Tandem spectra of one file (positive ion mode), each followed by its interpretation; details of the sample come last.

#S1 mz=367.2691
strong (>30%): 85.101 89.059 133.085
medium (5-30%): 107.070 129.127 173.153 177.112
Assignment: Ion C18H39O7+, likely [M+H]+ of C18H38O7; structure open. RT = 432 s.
Assigned peaks: 177.112: C8H17O4+ | 173.153: C10H21O2+ | 133.085: C6H13O3+ | 129.127: C8H17O+ | 107.070: C4H11O3+ | 89.059: C4H9O2+ | 85.101: C6H13+
Chance of each structure for C18H38O7 [M+H]+: CCC(C)CCOCCOCCOCCOCCOCCOCCO (0.09) | CCCCCCOCCOCCOCCOCCOCCOCCO (0.08) | something else (0.83)

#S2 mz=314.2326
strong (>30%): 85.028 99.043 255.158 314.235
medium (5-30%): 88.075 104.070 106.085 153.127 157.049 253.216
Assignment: Ion formula C17H32NO4+; adduct and structure open. Likely class: Fatty Acyls. RT = 433 s.
Assigned peaks: 255.158: C14H23O4+ (C3H9N lost) | 157.049: C7H9O4+ | 153.127: C10H17O+ | 106.085: C4H12NO2+ | 104.070: C4H10NO2+ | 99.043: C5H7O2+ | 88.075: C4H10NO+ | 85.028: C4H5O2+

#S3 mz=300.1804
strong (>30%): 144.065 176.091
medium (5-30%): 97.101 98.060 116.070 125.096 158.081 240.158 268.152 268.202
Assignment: Ion formula C15H26NO5+; adduct and structure open. RT = 439 s.
Assigned peaks: 240.158: C13H22NO3+ (C2H4O2 lost) | 176.091: C7H14NO4+ | 158.081: C7H12NO3+ | 144.065: C6H10NO3+ | 125.096: C8H13O+ | 116.070: C5H10NO2+ | 98.060: C5H8NO+ | 97.101: C7H13+

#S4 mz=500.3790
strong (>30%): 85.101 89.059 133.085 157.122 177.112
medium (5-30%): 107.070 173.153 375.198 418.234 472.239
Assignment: Ion C24H54NO9+, likely [M+NH4]+ of C24H50O9; structure open. RT = 441 s.
Assigned peaks: 173.153: C10H21O2+ | 157.122: C9H17O2+ | 133.085: C6H13O3+ | 107.070: C4H11O3+ | 89.059: C4H9O2+ | 85.101: C6H13+
Chance of each structure for C24H50O9 [M+NH4]+: CCCCCCOCCOCCOCCOCCOCCOCCOCCOCCOCC (0.35) | CCCCCCCCOCCOCCOCCOCCOCCOCCOCCOCCO (0.03) | something else (0.62)

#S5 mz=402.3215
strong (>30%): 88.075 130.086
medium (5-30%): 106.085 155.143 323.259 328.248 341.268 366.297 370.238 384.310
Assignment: Ion formula C22H44NO5+; adduct and structure open. RT = 452 s.
Assigned peaks: 328.248: C18H34NO4+ (C4H10O lost) | 155.143: C10H19O+ | 130.086: C6H12NO2+ | 106.085: C4H12NO2+ | 88.075: C4H10NO+

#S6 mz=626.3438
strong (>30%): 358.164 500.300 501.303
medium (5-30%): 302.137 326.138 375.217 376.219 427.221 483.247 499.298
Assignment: No annotation. RT = 459 s

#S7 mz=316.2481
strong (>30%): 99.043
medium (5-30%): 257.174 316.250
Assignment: Ion formula C17H34NO4+; adduct and structure open. RT = 472 s.
Assigned peaks: 316.250: C17H34NO4+ precursor | 257.174: C14H25O4+ (C3H9N lost) | 99.043: C5H7O2+

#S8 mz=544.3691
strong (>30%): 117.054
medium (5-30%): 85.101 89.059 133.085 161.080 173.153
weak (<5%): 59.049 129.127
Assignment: Ion C25H54NO11+, likely [M+NH4]+ of C25H50O11; structure open. RT = 500 s.
Assigned peaks: 173.153: C10H21O2+ | 161.080: C7H13O4+ | 133.085: C6H13O3+ | 129.127: C8H17O+ | 117.054: C5H9O3+ | 89.059: C4H9O2+ | 85.101: C6H13+ | 59.049: C3H7O+
Chance of each structure for C25H50O11 [M+NH4]+: CCCCCCOCCOCCOCCOCCOCCOCCOCCOCCOCC(=O)OC (0.49) | CCCCCCOCCOCCOCCOCCOCCOCCOCCOCCOCCC(=O)O (0.14) | something else (0.37)

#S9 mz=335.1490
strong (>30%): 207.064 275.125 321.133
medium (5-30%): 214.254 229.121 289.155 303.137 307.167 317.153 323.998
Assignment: Ion formula C18H23O6+; adduct and structure open. RT = 512 s.
Assigned peaks: 321.133: C17H21O6+ (CH2 lost) | 229.121: C15H17O2+ | 207.064: C11H11O4+
Chance of each structure for C18H22O6 [M+H]+: COC(=O)CCC(C)=CCc1c(O)c2c(c(C)c1OC)COC2=O (0.27) | COc1c(C)c2c(c(O)c1CC=C(C)C(C)CC(=O)O)C(=O)OC2 (0.16) | COc1c(C)c2c(c(O)c1CC1CC1(C)CCC(=O)O)C(=O)OC2 (0.13) | COC(=O)CCC=CCCc1c(O)c2c(c(C)c1OC)COC2=O (0.09) | COc1c(C)c2c(c(O)c1CC=C(C)CC(C)C(=O)O)C(=O)OC2 (0.07) | something else (0.28)

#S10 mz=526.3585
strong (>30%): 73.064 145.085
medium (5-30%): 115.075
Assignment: Best ion formula, uncertain: C25H52NO10+. RT = 515 s.
Assigned peaks: 145.085: C7H13O3+ | 115.075: C6H11O2+ | 73.064: C4H9O+

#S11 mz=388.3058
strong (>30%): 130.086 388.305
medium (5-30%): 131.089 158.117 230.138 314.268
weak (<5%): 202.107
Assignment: Best ion formula, uncertain: C21H42NO5+. RT = 521 s.
Assigned peaks: 388.305: C21H42NO5+ precursor | 314.268: C18H36NO3+ (C3H6O2 lost) | 230.138: C11H20NO4+ | 202.107: C9H16NO4+ | 158.117: C8H16NO2+ | 130.086: C6H12NO2+

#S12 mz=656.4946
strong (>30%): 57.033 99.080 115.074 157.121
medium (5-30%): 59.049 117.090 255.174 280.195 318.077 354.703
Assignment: Ion C33H70NO11+, likely [M+NH4]+ of C33H66O11; structure open. Likely class: Organooxygen compounds. RT = 583 s.
Assigned peaks: 255.174: C18H23O+ | 157.121: C9H17O2+ | 117.090: C6H13O2+ | 115.074: C6H11O2+ | 99.080: C6H11O+ | 59.049: C3H7O+ | 57.033: C3H5O+
Chance of each structure for C33H66O11 [M+NH4]+: C=CCOCC(C)OCC(C)OCC(C)OCC(C)OCC(C)OCC(C)OCC(C)OCC(C)OCC(C)OCC(C)O (in silico) (0.10) | C=CCOC(C)COC(C)COC(C)COC(C)COC(C)COC(C)COC(C)COC(C)COC(C)COC(C)CO (in silico) (0.08) | CCC(C)(C)C(=O)OCC(C)OCC(C)OCC(C)OCC(C)OCC(C)OCC(C)OCC(C)OCC(C)OCC(C)O (0.03) | C=CCOCCCOCCCOCCCOCCCOCCCOCCCOCCCOCCCOCCCOCC(C)O (0.03) | something else (0.76)

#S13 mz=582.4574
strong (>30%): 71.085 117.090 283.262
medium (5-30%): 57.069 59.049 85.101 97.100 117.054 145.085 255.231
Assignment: Ion formula C30H64NO9+; adduct and structure open. Another ion of the same compound would help confirm this. RT = 661 s.
Assigned peaks: 283.262: C18H35O2+ | 255.231: C16H31O2+ | 145.085: C7H13O3+ | 117.090: C6H13O2+ | 117.054: C5H9O3+ | 97.100: C7H13+ | 85.101: C6H13+ | 71.085: C5H11+ | 59.049: C3H7O+ | 57.069: C4H9+

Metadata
Source given for the study: environmental samples
Mass spectrometer: LTQ Orbitrap Elite
This injection: material: seawater or river water; extract: PPL solid-phase extraction; latitude and longitude as deposited: 32.55 N, 117.08 W; setting: river water (Tijuana River); site: Tijuana River; method: LC-MS/MS positive mode, LTQ Orbitrap Elite
Project: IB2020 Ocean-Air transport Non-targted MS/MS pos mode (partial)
